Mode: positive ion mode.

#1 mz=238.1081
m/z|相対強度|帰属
96.078|3|
103.055|14|C8H7+
105.075|4|
107.040|3|
120.083|100|C8H10N+ phenylalanine immonium
121.087|22|
147.049|3|
152.103|4|
180.133|3|
225.035|3|
Call: [M+H]+ of C12H15NO4: N-lactoyl-phenylalanine, CC(O)C(=O)NC(Cc1ccccc1)C(=O)O. Likely class: Carboxylic acids and derivatives. RT = 3.0 min.
Candidates for C12H15NO4 [M+H]+, with the chance of each: N-lactoyl-phenylalanine, CC(O)C(=O)NC(Cc1ccccc1)C(=O)O, p=0.92; something else, p=0.08

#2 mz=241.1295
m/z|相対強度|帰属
95.062|7|
96.071|42|
97.079|7|
109.077|100|C6H9N2+
110.079|13|
124.087|8|C6H10N3+
126.101|30|C6H12N3+
153.066|39|C7H9N2O2+ (C3H8N2O lost)
168.116|18|
170.093|65|C7H12N3O2+ (C3H5NO lost)
172.087|7|
180.114|10|C9H14N3O+ (CH3NO2 lost)
194.130|7|
224.099|10|
Call: Anserine, Cn1cncc1CC(NC(=O)CCN)C(=O)O or a close isomer (C10H16N4O3, [M+H]+). Likely class: Peptidomimetics. RT = 3.5 min.
Candidates for C10H16N4O3 [M+H]+, with the chance of each: Anserine, Cn1cncc1CC(NC(=O)CCN)C(=O)O, p=0.47; something else, p=0.53

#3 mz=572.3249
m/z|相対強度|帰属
126.023|100|C2H8NO3S+
159.117|30|C12H15+
236.060|28|C8H14NO5S+
248.094|25|
251.178|30|C19H23+
269.187|26|C19H25O+
365.282|28|C26H37O+
375.270|29|
393.280|35|
411.285|36|
500.279|29|C29H42NO4S+ (H8O4 lost)
518.295|49|C29H44NO5S+ (3 H2O lost)
520.309|24|
536.301|44|C29H46NO6S+ (2 H2O lost)
Call: Ion formula C29H50NO8S+; adduct and structure open. Likely class: Steroids and steroid derivatives. RT = 3.7 min

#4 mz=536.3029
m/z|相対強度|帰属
126.023|100|C2H8NO3S+
145.104|34|C8H17S+
157.102|33|C12H13+
159.118|36|C12H15+
197.134|28|C15H17+
199.148|36|C15H19+
201.164|28|C15H21+
211.149|32|C16H19+
213.164|35|C16H21+
236.061|43|C8H14NO5S+
251.179|72|C19H23+
253.194|33|C19H25+
502.299|35|
520.305|29|
Call: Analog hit: a known compound | CC(CCC(O)C(C)C(=O)NCCS(=O)(=O)O)C1CCC2C3C(O)CC4CC(O)CCC4(C)C3CC(O)C12C | [M+H-2H2O]+ | delta -2.0157 | -H2. Ion formula C29H46NO6S+. The link is tentative. RT = 3.8 min

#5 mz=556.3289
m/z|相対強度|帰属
126.023|100|C2H8NO3S+
213.163|29|C16H21+
215.178|28|C16H23+
236.058|58|C8H14NO5S+
253.194|98|C19H25+
255.210|32|C19H27+
281.226|33|C21H29+
321.255|50|
377.282|30|C27H37O+
502.298|80|C29H44NO4S+ (3 H2O lost)
503.300|31|
504.311|37|
520.307|79|C29H46NO5S+ (2 H2O lost)
522.322|30|
Call: Ion formula C29H50NO7S+; adduct and structure open. Likely class: Steroids and steroid derivatives. RT = 3.9 min

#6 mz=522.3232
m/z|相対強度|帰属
126.023|100|C2H8NO3S+
145.102|35|C11H13+
159.119|50|C12H15+
161.132|41|C12H17+
199.147|37|C15H19+
201.164|43|C15H21+
213.163|36|C16H21+
215.180|48|C16H23+
227.180|33|C17H23+
236.056|39|C11H10NO5+
241.195|38|C18H25+
255.210|56|C19H27+
379.295|49|
504.314|64|C29H46NO4S+ (H2O lost)
Call: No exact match. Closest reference: a known compound, CC(CCC(O)C(C)C(=O)NCCS(=O)(=O)O)C1CCC2C3C(O)CC4CC(O)CCC4(C)C3CC(O)C12C ([M+H-2H2O]+ 538.3197), shifted by -15.9949 (-O). That gives C29H48NO5S+. Treat the relationship as a lead only. RT = 4.1 min

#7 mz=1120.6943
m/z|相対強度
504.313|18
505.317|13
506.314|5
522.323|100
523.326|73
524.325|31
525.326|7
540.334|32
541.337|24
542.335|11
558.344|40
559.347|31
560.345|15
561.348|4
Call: Unknown. RT = 4.3 min

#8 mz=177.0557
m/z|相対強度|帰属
95.085|1|
111.042|3|
112.051|2|
113.053|1|
115.038|1|
120.963|1|
121.030|39|C7H5O2+ (C3H4O lost)
122.034|6|
123.036|1|
135.109|1|
149.025|100|C8H5O3+ (C2H4 lost)
150.026|12|
151.032|3|
167.036|4|
Call: Ion formula C10H9O3+; adduct and structure open. RT = 4.9 min.
Candidates for C10H10O4 [M+H-H2O]+, with the chance of each: Monoethyl phthalate, CCOC(=O)c1ccccc1C(=O)O, p=0.35; something else, p=0.65

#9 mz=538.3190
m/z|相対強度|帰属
126.024|86|C2H8NO3S+
184.075|100|C12H10NO+
201.165|31|C15H21+
213.162|30|C16H21+
215.180|27|C16H23+
236.059|59|C8H14NO5S+
253.195|58|C19H25+
321.257|86|C24H33+
322.258|29|
349.288|36|C26H37+
397.309|49|C27H41O2+
502.297|66|C29H44NO4S+ (2 H2O lost)
504.313|31|
520.309|26|C29H46NO5S+ (H2O lost)
Call: Level 4: C29H48NO6S+. RT = 4.9 min

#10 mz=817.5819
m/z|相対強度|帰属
161.135|6|
247.171|7|C16H23O2+
315.194|8|C20H27O3+
319.244|6|C24H31+
331.188|6|C20H27O4+
355.260|100|C24H35O2+
356.267|32|
369.317|7|C26H41O+
373.272|94|C24H37O3+
374.277|24|
395.300|6|C20H43O7+
413.303|22|C27H41O3+
431.319|7|C27H43O4+
518.325|17|
Call: Ion formula C48H81O10+; adduct and structure open. Likely class: Steroids and steroid derivatives. RT = 5.0 min

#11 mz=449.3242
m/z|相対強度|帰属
145.102|21|C11H13+
157.092|20|
159.117|25|C12H15+
161.133|19|C12H17+
199.150|17|C15H19+
211.148|17|C16H19+
213.164|37|C16H21+
215.181|18|C16H23+
227.179|26|C17H23+
253.195|56|
255.209|18|C19H27+
395.291|34|C27H39O2+ (3 H2O lost)
413.303|100|C27H41O3+ (2 H2O lost)
414.308|32|
Call: [M+H-H2O]+ of Varanic acid (C27H46O6); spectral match. CC(CCC(O)C(C)C(=O)O)C1CCC2C3C(O)CC4CC(O)CCC4(C)C3CC(O)C12C No standard was run, so an isomer is possible. Compound class: Lipids and lipid-like molecules > Steroids and steroid derivatives. RT = 5.0 min

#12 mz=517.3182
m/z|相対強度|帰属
145.102|10|C11H13+
159.116|10|C12H15+
213.164|19|C16H21+
215.180|12|C16H23+
227.179|13|C17H23+
241.196|11|C18H25+
255.210|18|C19H27+
365.319|41|
366.322|13|
383.331|46|C24H47OS+
384.331|14|
401.340|16|
463.286|100|C27H43O4S+ (3 H2O lost)
464.290|31|
Call: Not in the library, but it fragments like 5beta-Cholestane-3alpha,7alpha,12alpha,26-tetrol (CC(CO)CCCC(C)C1CCC2C3C(O)CC4CC(O)CCC4(C)C3CC(O)C12C) offset by +79.9568 = +O3S. Likely C27H48O7S, observed as [M+H]+. The formula is firmer than the structure. RT = 5.2 min

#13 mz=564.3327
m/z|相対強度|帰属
148.005|100|
150.003|4|C3H4NO6+
173.985|9|
184.073|7|
526.296|26|
527.295|8|
528.310|49|
529.314|18|
530.311|5|
544.308|6|
546.322|51|C29H49NNaO5S+ (H2O lost)
547.325|20|
548.329|7|
562.289|3|
Call: Level 3: related to the [M+Na]+ ion of Taurodeoxycholic acid, CC(CCC(=O)NCCS(=O)(=O)O)C1CCC2C3CCC4CC(O)CCC4(C)C3CC(O)C12C, with +C3H6 (+42.0470 Da). Ion C29H51NNaO6S+, neutral C29H51NO6S. The scaffold is a hypothesis. RT = 5.2 min

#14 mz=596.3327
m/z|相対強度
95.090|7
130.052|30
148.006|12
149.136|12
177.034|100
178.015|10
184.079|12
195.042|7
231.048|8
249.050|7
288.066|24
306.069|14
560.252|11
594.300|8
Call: No confident match or formula. RT = 5.4 min

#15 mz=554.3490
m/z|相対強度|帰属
109.103|34|C8H13+
126.024|40|
201.162|22|C15H21+
213.162|19|C16H21+
215.179|24|C16H23+
227.179|20|C17H23+
255.210|62|C19H27+
262.110|100|
264.124|26|
393.313|39|C28H41O+
504.312|18|C29H46NO4S+ (CH6O2 lost)
518.324|58|
519.329|19|
520.329|18|
Call: Ion formula C30H52NO6S+; adduct and structure open. Likely class: Steroids and steroid derivatives. RT = 5.4 min

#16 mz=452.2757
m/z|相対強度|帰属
98.987|5|
104.109|24|C5H14NO+
121.102|3|
125.001|4|C2H6O4P+
135.117|3|
155.012|4|
173.025|2|
184.075|40|
219.211|4|
237.223|4|
280.262|19|C18H34NO+
281.264|4|
311.257|100|C19H35O3+
312.260|18|
Call: Ion formula C21H43NO7P+; adduct and structure open. Likely class: Glycerophospholipids. RT = 5.5 min

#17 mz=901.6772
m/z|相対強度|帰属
157.087|8|C8H13O3+
184.075|2|
215.183|2|
255.212|2|
323.274|4|C24H35+
341.283|6|C24H37O+
379.299|3|
397.308|28|C27H41O2+
398.319|10|
399.310|2|
415.319|100|C27H43O3+
416.323|34|
417.321|5|
433.329|8|C27H45O4+
Call: Tentative composition C54H93O10+. Likely class: Steroids and steroid derivatives. RT = 5.6 min.
Candidates for C27H46O5 [2M+H]+, with the chance of each: 3alpha,7alpha,24-trihydroxy-5beta-cholestan-26-oic acid, CC(CCC(O)C(C)C(=O)O)C1CCC2C3C(O)CC4CC(O)CCC4(C)C3CCC12C, p=0.21; CC(CCC(O)C(C)C(=O)O)C1CCC2C3CC(O)C4CC(O)CCC4(C)C3CCC12C, p=0.06; 3alpha,12alpha,24R-Trihydroxy-5beta-cholestan-26-oic acid, CC(CCC(O)C(C)C(=O)O)C1CCC2C3CCC4CC(O)CCC4(C)C3CC(O)C12C, p=0.06; something else, p=0.67

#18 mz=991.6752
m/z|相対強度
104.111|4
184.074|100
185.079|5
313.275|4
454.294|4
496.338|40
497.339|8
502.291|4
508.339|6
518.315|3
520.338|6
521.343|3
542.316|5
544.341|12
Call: Ion formula C48H101N2O14P2+; adduct and structure open. Likely class: Glycerophospholipids. RT = 5.8 min

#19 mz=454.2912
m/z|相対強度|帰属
95.088|2|
98.987|2|
109.103|2|
123.118|2|
155.011|3|
173.024|2|
216.064|1|
239.237|3|
257.248|2|
282.278|18|C18H36NO+
283.281|3|
313.272|100|C19H37O3+
314.276|21|
315.280|3|
Call: Fragments are those of a lysophosphatidylethanolamine. Mass fits LPE 16:0, C21H44NO7P, as [M+H]+. RT = 5.8 min

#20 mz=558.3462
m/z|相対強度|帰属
126.022|100|C2H8NO3S+
161.135|40|C9H21S+
201.168|66|C12H25S+
213.163|42|C16H21+
215.178|70|C16H23+
236.061|63|
255.210|45|C19H27+
323.274|44|C21H39S+
379.297|43|C27H39O+
395.320|47|
504.315|71|C29H46NO4S+ (3 H2O lost)
505.318|50|C26H49O7S+ (C3H3N lost)
520.342|77|
522.333|63|
Call: Ion C29H52NO7S+, likely [M+H]+ of C29H51NO7S; structure open. Likely class: Steroids and steroid derivatives. RT = 5.8 min

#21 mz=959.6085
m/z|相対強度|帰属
184.074|4|
216.063|7|C5H15NO6P+
308.292|7|C20H38NO+
339.287|100|C21H39O3+
340.290|24|
341.296|3|
419.253|9|
462.295|28|
463.298|7|
480.305|90|
481.309|24|
482.357|11|
483.360|3|
522.354|4|
Call: Ion formula C46H93N2O14P2+; adduct and structure open. Likely class: Glycerophospholipids. RT = 6.0 min

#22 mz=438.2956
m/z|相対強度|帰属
98.987|2|
155.011|5|
266.283|100|C18H36N+
267.287|19|
268.292|1|
284.294|23|C18H38NO+
285.295|4|
364.258|4|C18H39NO4P+ (C3H6O2 lost)
365.263|1|
420.287|3|C21H43NO5P+ (H2O lost)
438.296|5|C21H45NO6P+ (precursor)
Call: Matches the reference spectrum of LPE O-16:1: C21H44NO6P, ion [M+H]+. Double-bond position and branching are not determined. Belongs to ether lysophosphatidylethanolamine. RT = 6.0 min

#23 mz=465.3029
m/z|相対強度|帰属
107.087|33|C8H11+
133.102|37|C10H13+
135.118|46|C10H15+
147.120|39|C8H19S+
149.132|39|C11H17+
161.134|66|C12H17+
175.150|30|
189.163|48|C14H21+
201.165|51|C15H21+
203.180|46|C15H23+
215.180|100|C16H23+
292.302|32|
327.290|33|
465.301|52|C27H45O4S+ (precursor)
Call: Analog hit: 5beta-Cholestane-3alpha,7alpha,26-triol | CC(CO)CCCC(C)C1CCC2C3C(O)CC4CC(O)CCC4(C)C3CCC12C | [M+H-2H2O]+ | delta +79.9568 | +O3S. Ion formula C27H45O4S+. Probably sulfate added; the site is not known. Treat the relationship as a lead only. RT = 6.1 min

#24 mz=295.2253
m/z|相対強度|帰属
95.050|19|C6H7O+
95.087|33|C7H11+
105.072|33|
107.053|30|
107.088|49|
119.087|33|C9H11+
133.100|28|C10H13+
151.112|100|C10H15O+
152.119|27|
153.130|31|
161.099|23|
163.114|54|
165.129|25|C11H17O+
277.220|42|
Call: Ion formula C18H31O3+; adduct and structure open. RT = 6.2 min

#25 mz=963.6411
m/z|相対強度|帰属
155.013|2|
198.053|2|
216.063|6|C5H15NO6P+
310.309|6|C20H40NO+
341.303|95|C21H41O3+
342.306|22|
343.309|3|
421.269|10|
422.274|3|
464.311|30|
465.315|7|
482.321|100|
483.326|23|
484.328|4|
Call: Ion formula C46H97N2O14P2+; adduct and structure open. Likely class: Glycerophospholipids. RT = 6.3 min

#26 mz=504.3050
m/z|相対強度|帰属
120.967|6|C2H2O4P+
145.997|3|C2H6NNaO3P+
176.994|5|
195.005|21|
341.304|54|C21H41O3+
342.307|12|
381.298|8|C21H42NaO4+
443.254|15|C21H41NaO6P+ (C2H7NO lost)
444.257|4|
461.261|100|C21H43NaO7P+ (C2H5N lost)
462.264|19|
501.353|21|
502.361|15|
504.300|6|C23H48NNaO7P+ (precursor)
Call: Tentative: LPE 18:0 (C23H48NO7P, [M+Na]+). Class: lysophosphatidylethanolamine. RT = 6.3 min

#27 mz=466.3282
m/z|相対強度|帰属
95.091|2|
98.988|2|
155.011|7|
294.314|100|C20H40N+
295.318|22|
312.267|2|
312.325|22|C20H42NO+
313.328|5|
392.289|5|C20H43NO4P+ (C3H6O2 lost)
448.318|3|
449.307|1|
463.305|5|
464.302|2|
466.326|5|C23H49NO6P+ (precursor)
Call: Ion C23H49NO6P+, likely [M+H]+ of C23H48NO6P; structure open. Likely class: Glycerophospholipids. RT = 6.5 min.
Candidates for C23H48NO6P [M+H]+, with the chance of each: CCCCCCCCC=CCCCCCCCCNCCOP(=O)(O)OCC(O)CO (in silico), p=0.09; something else, p=0.91

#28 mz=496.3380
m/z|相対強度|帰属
98.987|4|
104.112|16|
149.095|10|C10H13O+
155.012|4|
173.016|3|
184.074|100|
185.076|6|
313.272|7|C19H37O3+
324.324|17|C21H42NO+
325.331|5|
355.319|93|C22H43O3+
356.320|22|
357.326|3|
496.341|5|C24H51NO7P+ (precursor)
Call: Ion formula C24H51NO7P+; adduct and structure open. Likely class: Glycerophospholipids. RT = 6.6 min

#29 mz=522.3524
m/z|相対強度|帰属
98.987|1|
104.109|14|C5H14NO+
105.110|1|
125.003|4|
155.007|1|
173.019|1|
184.074|100|C5H15NO4P+
185.077|4|
258.107|2|
341.301|13|
354.302|1|
381.331|1|
506.357|2|
522.358|2|C26H53NO7P+ (precursor)
Call: Ion formula C26H53NO7P+; adduct and structure open. Likely class: Glycerophospholipids. RT = 6.6 min

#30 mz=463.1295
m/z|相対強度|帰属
165.092|9|
184.077|8|
223.060|54|
224.064|14|
225.043|91|
226.045|22|
227.032|14|
283.025|17|
285.016|16|
299.020|12|C16H8FO3S+
299.059|100|
300.059|24|
301.059|11|
355.074|15|
Call: Ion formula C23H22F3N2O3S+; adduct and structure open. RT = 7.1 min

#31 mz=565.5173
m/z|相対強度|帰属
95.086|19|C7H11+
109.103|16|C8H13+
121.102|30|C9H13+
135.118|39|C10H15+
139.113|21|C9H15O+
149.132|37|C11H17+
153.129|20|C10H17O+
163.149|28|C12H19+
177.165|21|C13H21+
191.178|20|C14H23+
247.241|64|C18H31+
248.246|20|
265.252|100|C18H33O+
266.257|23|
Call: Ion formula C36H69O4+; adduct and structure open. Likely class: Fatty Acyls. RT = 7.6 min

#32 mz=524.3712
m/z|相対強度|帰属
104.110|8|
125.001|5|C2H6O4P+
165.094|6|
173.021|4|C3H10O6P+
184.073|100|C5H15NO4P+
245.044|8|
250.213|5|
258.114|5|
341.300|23|
342.311|6|
504.512|14|
505.510|11|
522.514|4|
524.370|6|C26H55NO7P+ (precursor)
Call: Ion formula C26H55NO7P+; adduct and structure open. Likely class: Glycerophospholipids. RT = 7.8 min

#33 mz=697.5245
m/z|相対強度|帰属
146.983|25|
164.991|2|
184.074|8|
236.242|1|
474.464|4|
492.476|3|
514.458|100|
515.461|34|
516.467|7|
517.469|2|
638.450|53|C34H66NNaO6P+ (C3H9N lost)
639.453|23|
640.456|5|
697.523|18|C37H75N2NaO6P+ (precursor)
Call: [M+Na]+ of SM 32:1;O2, C37H75N2O6P. RT = 7.9 min

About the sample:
Source given for the study: animalia
Instrument: maXis
Preparation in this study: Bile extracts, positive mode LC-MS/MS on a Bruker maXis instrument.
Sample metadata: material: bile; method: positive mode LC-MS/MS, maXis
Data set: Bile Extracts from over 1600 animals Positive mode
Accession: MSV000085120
